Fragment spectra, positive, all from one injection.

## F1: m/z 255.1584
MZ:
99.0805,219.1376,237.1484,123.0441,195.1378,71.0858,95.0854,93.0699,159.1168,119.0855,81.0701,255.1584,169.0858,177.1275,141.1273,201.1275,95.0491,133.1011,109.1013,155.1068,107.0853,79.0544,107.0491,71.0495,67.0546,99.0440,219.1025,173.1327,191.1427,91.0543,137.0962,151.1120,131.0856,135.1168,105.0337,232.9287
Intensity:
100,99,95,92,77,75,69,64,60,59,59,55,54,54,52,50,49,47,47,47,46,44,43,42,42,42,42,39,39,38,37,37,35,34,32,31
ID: Ion formula C14H23O4+; adduct and structure open. Elutes at 3.1 min.
Peaks: 67.0546 = C5H7+; 71.0495 = C4H7O+; 71.0858 = C5H11+; 79.0544 = C6H7+; 81.0701 = C6H9+; 91.0543 = C7H7+; 93.0699 = C7H9+; 95.0491 = C6H7O+; 95.0854 = C7H11+; 99.0440 = C5H7O2+; 99.0805 = C6H11O+; 105.0337 = C7H5O+; 107.0491 = C7H7O+; 107.0853 = C8H11+; 109.1013 = C8H13+; 119.0855 = C9H11+; 123.0441 = C7H7O2+; 131.0856 = C10H11+; 133.1011 = C10H13+; 135.1168 = C10H15+; 137.0962 = C9H13O+; 141.1273 = C9H17O+; 151.1120 = C10H15O+; 155.1068 = C9H15O2+; 159.1168 = C12H15+ loss of C2H8O4; 169.0858 = C9H13O3+ loss of C5H10O; 173.1327 = C13H17+ loss of CH6O4; 177.1275 = C12H17O+ loss of C2H6O3; 191.1427 = C13H19O+ loss of CH2O2 + H2O; 195.1378 = C12H19O2+ loss of C2H4O2; 201.1275 = C14H17O+ loss of 3 H2O; 219.1376 = C14H19O2+ loss of 2 H2O; 237.1484 = C14H21O3+ loss of H2O; 255.1584 = C14H23O4+ precursor

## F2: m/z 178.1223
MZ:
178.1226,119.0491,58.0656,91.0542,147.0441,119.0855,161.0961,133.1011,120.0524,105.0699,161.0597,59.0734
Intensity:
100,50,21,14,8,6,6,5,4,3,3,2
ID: Ion formula C11H16NO+; adduct and structure open. Elutes at 3.1 min.
Ranked candidates for C11H16NO [M]+: (2-formylphenyl)methyl-trimethylazanium, C[N+](C)(C)Cc1ccccc1C=O: 0.16; trimethyl(phenacyl)azanium, C[N+](C)(C)CC(=O)c1ccccc1: 0.09; (3-formylphenyl)methyl-trimethylazanium, C[N+](C)(C)Cc1cccc(C=O)c1: 0.06; other: 0.69
Peaks: 58.0656 = C3H8N+; 91.0542 = C7H7+ loss of C4H9NO; 105.0699 = C8H9+ loss of C3H7NO; 119.0491 = C8H7O+ loss of C3H9N; 119.0855 = C9H11+ loss of C2H5NO; 133.1011 = C10H13+ loss of CH3NO; 161.0961 = C11H13O+ loss of NH3; 178.1226 = C11H16NO+ precursor

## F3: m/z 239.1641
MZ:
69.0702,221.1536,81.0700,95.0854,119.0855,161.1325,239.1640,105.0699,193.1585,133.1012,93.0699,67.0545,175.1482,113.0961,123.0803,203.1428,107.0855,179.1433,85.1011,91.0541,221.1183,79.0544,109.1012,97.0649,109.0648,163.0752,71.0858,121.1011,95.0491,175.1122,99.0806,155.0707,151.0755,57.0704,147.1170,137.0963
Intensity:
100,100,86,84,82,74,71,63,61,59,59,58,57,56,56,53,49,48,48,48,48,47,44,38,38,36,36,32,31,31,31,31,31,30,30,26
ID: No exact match. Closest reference: FA 18:3;O ([M+H]+ 295.2268), shifted by -56.0626 (-C4H8). So [M+H]+ of C14H22O3. The formula is firmer than the structure. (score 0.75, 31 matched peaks). Elutes at 3.1 min.
Peaks: 57.0704 = C4H9+; 67.0545 = C5H7+; 69.0702 = C5H9+; 71.0858 = C5H11+; 79.0544 = C6H7+; 81.0700 = C6H9+; 85.1011 = C6H13+; 91.0541 = C7H7+; 93.0699 = C7H9+; 95.0491 = C6H7O+; 95.0854 = C7H11+; 97.0649 = C6H9O+; 99.0806 = C6H11O+; 105.0699 = C8H9+; 107.0855 = C8H11+; 109.0648 = C7H9O+; 109.1012 = C8H13+; 113.0961 = C7H13O+; 119.0855 = C9H11+; 121.1011 = C9H13+; 123.0803 = C8H11O+; 133.1012 = C10H13+; 137.0963 = C9H13O+; 147.1170 = C11H15+ loss of C3H8O3; 161.1325 = C12H17+ loss of C2H6O3; 175.1122 = C12H15O+ loss of C2H8O2; 179.1433 = C12H19O+ loss of C2H4O2; 221.1536 = C14H21O2+ loss of H2O; 239.1640 = C14H23O3+ precursor

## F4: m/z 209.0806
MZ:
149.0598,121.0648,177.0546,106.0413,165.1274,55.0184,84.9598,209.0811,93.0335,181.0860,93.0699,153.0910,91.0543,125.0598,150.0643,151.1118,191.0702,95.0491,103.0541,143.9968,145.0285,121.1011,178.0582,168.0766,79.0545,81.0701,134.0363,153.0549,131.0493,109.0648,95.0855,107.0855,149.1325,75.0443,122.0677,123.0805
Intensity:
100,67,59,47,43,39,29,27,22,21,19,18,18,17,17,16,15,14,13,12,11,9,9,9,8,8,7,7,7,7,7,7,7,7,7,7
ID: Ion formula C11H13O4+; adduct and structure open. Elutes at 3.1 min.
Peaks: 55.0184 = C3H3O+; 75.0443 = C3H7O2+; 79.0545 = C6H7+; 81.0701 = C6H9+; 91.0543 = C7H7+; 93.0335 = C6H5O+; 93.0699 = C7H9+; 95.0491 = C6H7O+; 95.0855 = C7H11+; 103.0541 = C8H7+; 106.0413 = C7H6O+•; 107.0855 = C8H11+; 109.0648 = C7H9O+; 121.0648 = C8H9O+ loss of C3H4O3; 121.1011 = C9H13+ loss of C2O4; 123.0805 = C8H11O+ loss of C3H2O3; 125.0598 = C7H9O2+ loss of C4H4O2; 131.0493 = C9H7O+ loss of C2H6O3; 145.0285 = C9H5O2+ loss of C2H8O2; 149.0598 = C9H9O2+ loss of C2H4O2; 153.0549 = C8H9O3+ loss of C3H4O; 153.0910 = C9H13O2+ loss of C2O2; 177.0546 = C10H9O3+ loss of CH4O; 181.0860 = C10H13O3+ loss of CO; 191.0702 = C11H11O3+ loss of H2O; 209.0811 = C11H13O4+ precursor

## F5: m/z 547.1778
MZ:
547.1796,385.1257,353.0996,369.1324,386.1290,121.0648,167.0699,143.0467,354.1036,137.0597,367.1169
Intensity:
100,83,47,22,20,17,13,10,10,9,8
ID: Level 3: related to the [M+Na]+ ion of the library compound, COC(=O)C1=COC(OC2OC(CO)C(O)C(O)C2O)C(=CCOC(=O)C=Cc2ccccc2)C1CC(=O)OCCc1ccc(O)cc1, with -C9H6O2 (-146.0368 Da). Likely C25H32O12, observed as [M+Na]+. The link is tentative. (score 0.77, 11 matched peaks). Elutes at 3.2 min.
Peaks: 121.0648 = C8H9O+; 137.0597 = C8H9O2+; 143.0467 = C8H8NaO+; 353.0996 = C18H18NaO6+; 367.1169 = C19H20NaO6+; 385.1257 = C19H22NaO7+; 547.1796 = C25H32NaO12+ precursor

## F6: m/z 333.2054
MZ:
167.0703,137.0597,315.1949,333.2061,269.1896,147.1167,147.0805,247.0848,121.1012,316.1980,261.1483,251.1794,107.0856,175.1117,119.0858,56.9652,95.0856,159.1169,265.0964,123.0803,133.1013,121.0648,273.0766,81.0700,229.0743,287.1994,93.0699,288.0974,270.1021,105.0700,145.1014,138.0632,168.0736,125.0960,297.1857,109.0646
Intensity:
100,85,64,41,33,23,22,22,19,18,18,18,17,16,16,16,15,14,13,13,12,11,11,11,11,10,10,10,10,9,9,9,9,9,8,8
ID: Ion formula C20H29O4+; adduct and structure open. Elutes at 3.2 min.
Peaks: 81.0700 = C6H9+; 93.0699 = C7H9+; 95.0856 = C7H11+; 105.0700 = C8H9+; 107.0856 = C8H11+; 109.0646 = C7H9O+; 119.0858 = C9H11+; 121.0648 = C8H9O+; 121.1012 = C9H13+; 123.0803 = C8H11O+; 125.0960 = C8H13O+; 133.1013 = C10H13+; 137.0597 = C8H9O2+; 145.1014 = C11H13+; 147.0805 = C10H11O+; 147.1167 = C11H15+; 159.1169 = C12H15+; 167.0703 = C9H11O3+; 175.1117 = C12H15O+; 251.1794 = C19H23+ loss of CH6O4; 261.1483 = C16H21O3+ loss of C4H8O; 269.1896 = C19H25O+ loss of CH2O2 + H2O; 287.1994 = C19H27O2+ loss of CH2O2; 297.1857 = C20H25O2+ loss of 2 H2O; 315.1949 = C20H27O3+ loss of H2O; 333.2061 = C20H29O4+ precursor

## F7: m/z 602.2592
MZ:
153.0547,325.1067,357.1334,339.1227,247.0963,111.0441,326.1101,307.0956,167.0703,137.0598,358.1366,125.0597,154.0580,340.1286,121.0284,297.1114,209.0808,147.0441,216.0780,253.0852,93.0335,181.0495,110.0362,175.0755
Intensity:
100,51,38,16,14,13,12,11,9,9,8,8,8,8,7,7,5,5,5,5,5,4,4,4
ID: Ion C31H40NO11+, likely [M+NH4]+ of C31H36O11; structure open. Elutes at 3.2 min.
Ranked candidates for C31H36O11 [M+NH4]+: buddlenol B, COc1cc(C(O)C(CO)Oc2c(OC)cc(C3Oc4c(OC)cc(C=CCO)cc4C3CO)cc2OC)ccc1O: 0.19; COC1=CC2(C=C(OC)C1=O)C(CO)C(c1ccc(O)c(OC)c1)OC2C(CO)Oc1ccc(C=CCO)cc1OC: 0.04; Hedyotol C, COc1cc(C(O)C(CO)Oc2c(OC)cc(C3OCC4C(c5ccc(O)c(OC)c5)OCC34)cc2OC)ccc1O: 0.04; other: 0.73
Peaks: 93.0335 = C6H5O+; 111.0441 = C6H7O2+; 121.0284 = C7H5O2+; 125.0597 = C7H9O2+; 137.0598 = C8H9O2+; 147.0441 = C9H7O2+; 153.0547 = C8H9O3+; 167.0703 = C9H11O3+; 175.0755 = C11H11O2+; 181.0495 = C9H9O4+; 209.0808 = C11H13O4+; 247.0963 = C14H15O4+; 253.0852 = C16H13O3+; 297.1114 = C18H17O4+; 307.0956 = C19H15O4+; 325.1067 = C19H17O5+; 339.1227 = C20H19O5+; 357.1334 = C20H21O6+

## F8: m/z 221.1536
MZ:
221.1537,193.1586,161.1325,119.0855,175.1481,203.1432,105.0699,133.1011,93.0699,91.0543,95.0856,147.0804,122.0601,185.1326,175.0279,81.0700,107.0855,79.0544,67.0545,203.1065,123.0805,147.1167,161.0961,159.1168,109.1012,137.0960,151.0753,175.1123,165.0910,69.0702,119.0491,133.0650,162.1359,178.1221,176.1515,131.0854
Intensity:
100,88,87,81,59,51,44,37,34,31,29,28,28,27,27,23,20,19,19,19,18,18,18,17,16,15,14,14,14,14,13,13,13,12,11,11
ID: Ion formula C14H21O2+; adduct and structure open. Elutes at 3.3 min.
Peaks: 67.0545 = C5H7+; 69.0702 = C5H9+; 79.0544 = C6H7+; 81.0700 = C6H9+; 91.0543 = C7H7+; 93.0699 = C7H9+; 95.0856 = C7H11+; 105.0699 = C8H9+; 107.0855 = C8H11+; 109.1012 = C8H13+; 119.0491 = C8H7O+; 119.0855 = C9H11+; 123.0805 = C8H11O+ loss of C6H10O; 131.0854 = C10H11+ loss of C4H10O2; 133.0650 = C9H9O+ loss of C5H12O; 133.1011 = C10H13+ loss of C4H8O2; 137.0960 = C9H13O+ loss of C5H8O; 147.0804 = C10H11O+ loss of C4H10O; 147.1167 = C11H15+ loss of C3H6O2; 151.0753 = C9H11O2+ loss of C5H10; 159.1168 = C12H15+ loss of C2H6O2; 161.0961 = C11H13O+ loss of C3H8O; 161.1325 = C12H17+ loss of C2H4O2; 165.0910 = C10H13O2+ loss of C4H8; 175.1123 = C12H15O+ loss of C2H6O; 175.1481 = C13H19+ loss of CH2O2; 185.1326 = C14H17+ loss of 2 H2O; 193.1586 = C13H21O+ loss of CO; 203.1432 = C14H19O+ loss of H2O; 221.1537 = C14H21O2+ precursor

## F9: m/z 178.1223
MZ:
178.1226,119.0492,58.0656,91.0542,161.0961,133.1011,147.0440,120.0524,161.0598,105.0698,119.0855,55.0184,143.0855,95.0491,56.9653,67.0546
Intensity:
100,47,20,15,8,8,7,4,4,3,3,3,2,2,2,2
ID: Ion formula C11H16NO+; adduct and structure open. Elutes at 3.3 min.
Ranked candidates for C11H16NO [M]+: (2-formylphenyl)methyl-trimethylazanium, C[N+](C)(C)Cc1ccccc1C=O: 0.16; trimethyl(phenacyl)azanium, C[N+](C)(C)CC(=O)c1ccccc1: 0.09; (3-formylphenyl)methyl-trimethylazanium, C[N+](C)(C)Cc1cccc(C=O)c1: 0.06; other: 0.69
Peaks: 55.0184 = C3H3O+; 58.0656 = C3H8N+; 67.0546 = C5H7+; 91.0542 = C7H7+ loss of C4H9NO; 95.0491 = C6H7O+ loss of C5H9N; 105.0698 = C8H9+ loss of C3H7NO; 119.0492 = C8H7O+ loss of C3H9N; 119.0855 = C9H11+ loss of C2H5NO; 133.1011 = C10H13+ loss of CH3NO; 143.0855 = C11H11+ loss of H2O + NH3; 161.0961 = C11H13O+ loss of NH3; 178.1226 = C11H16NO+ precursor

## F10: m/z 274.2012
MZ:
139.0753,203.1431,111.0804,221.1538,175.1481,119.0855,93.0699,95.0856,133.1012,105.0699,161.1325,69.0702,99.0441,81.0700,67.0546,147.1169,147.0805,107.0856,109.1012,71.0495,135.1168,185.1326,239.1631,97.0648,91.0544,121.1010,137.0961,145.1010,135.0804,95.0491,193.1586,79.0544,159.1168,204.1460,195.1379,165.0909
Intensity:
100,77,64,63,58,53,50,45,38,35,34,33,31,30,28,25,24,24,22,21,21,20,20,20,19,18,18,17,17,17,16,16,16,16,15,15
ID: Ion C14H28NO4+, likely [M+NH4]+ of C14H24O4; structure open. Elutes at 3.3 min.
Peaks: 67.0546 = C5H7+; 69.0702 = C5H9+; 71.0495 = C4H7O+; 79.0544 = C6H7+; 81.0700 = C6H9+; 91.0544 = C7H7+; 93.0699 = C7H9+; 95.0491 = C6H7O+; 95.0856 = C7H11+; 97.0648 = C6H9O+; 99.0441 = C5H7O2+; 105.0699 = C8H9+; 107.0856 = C8H11+; 109.1012 = C8H13+; 111.0804 = C7H11O+; 119.0855 = C9H11+; 121.1010 = C9H13+; 133.1012 = C10H13+; 135.0804 = C9H11O+; 135.1168 = C10H15+; 137.0961 = C9H13O+; 139.0753 = C8H11O2+; 145.1010 = C11H13+; 147.0805 = C10H11O+; 147.1169 = C11H15+; 159.1168 = C12H15+; 161.1325 = C12H17+; 175.1481 = C13H19+ loss of CH9NO4; 185.1326 = C14H17+ loss of H11NO4; 193.1586 = C13H21O+ loss of CH7NO3; 195.1379 = C12H19O2+ loss of C2H9NO2; 203.1431 = C14H19O+ loss of H9NO3; 221.1538 = C14H21O2+ loss of 2 H2O + NH3; 239.1631 = C14H23O3+ loss of H2O + NH3

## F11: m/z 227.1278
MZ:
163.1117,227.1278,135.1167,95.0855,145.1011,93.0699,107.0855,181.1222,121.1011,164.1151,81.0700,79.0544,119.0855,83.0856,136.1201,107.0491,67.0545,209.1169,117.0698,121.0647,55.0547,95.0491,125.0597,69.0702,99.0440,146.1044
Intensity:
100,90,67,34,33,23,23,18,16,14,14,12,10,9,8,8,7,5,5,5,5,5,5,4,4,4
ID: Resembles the [M+H]+ spectrum of Dodecanedioic acid (O=C(O)CCCCCCCCCCC(=O)O, m/z 231.1591); the precursor differs by -H4. So [M+H]+ of C12H18O4. The link is tentative. Elutes at 3.3 min.
Peaks: 55.0547 = C4H7+; 67.0545 = C5H7+; 69.0702 = C5H9+; 79.0544 = C6H7+; 81.0700 = C6H9+; 83.0856 = C6H11+; 93.0699 = C7H9+; 95.0491 = C6H7O+; 95.0855 = C7H11+; 107.0491 = C7H7O+; 107.0855 = C8H11+; 117.0698 = C9H9+; 119.0855 = C9H11+; 121.0647 = C8H9O+; 121.1011 = C9H13+; 125.0597 = C7H9O2+; 135.1167 = C10H15+ loss of C2H4O4; 145.1011 = C11H13+ loss of CH6O4; 163.1117 = C11H15O+ loss of CH2O2 + H2O; 181.1222 = C11H17O2+ loss of CH2O2; 209.1169 = C12H17O3+ loss of H2O; 227.1278 = C12H19O4+ precursor

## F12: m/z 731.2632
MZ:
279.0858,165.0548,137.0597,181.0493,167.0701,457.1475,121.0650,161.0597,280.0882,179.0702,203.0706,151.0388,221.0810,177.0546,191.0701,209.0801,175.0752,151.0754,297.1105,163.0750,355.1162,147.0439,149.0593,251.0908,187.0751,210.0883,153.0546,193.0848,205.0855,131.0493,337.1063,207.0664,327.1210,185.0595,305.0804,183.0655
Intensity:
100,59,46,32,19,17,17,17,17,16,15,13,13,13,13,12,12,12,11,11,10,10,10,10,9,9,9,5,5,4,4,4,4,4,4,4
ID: Unassigned. Elutes at 3.3 min.

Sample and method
Source: Mus musculus
Mass spectrometer: Q Exactive
Study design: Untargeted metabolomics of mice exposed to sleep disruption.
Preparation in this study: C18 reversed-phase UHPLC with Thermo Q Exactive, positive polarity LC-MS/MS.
Treatment: sleep disruption (group not specified)
Method: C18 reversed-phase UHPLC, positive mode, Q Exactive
Strain: C57BL/6N
Project: ONR MouseStudy
Accession: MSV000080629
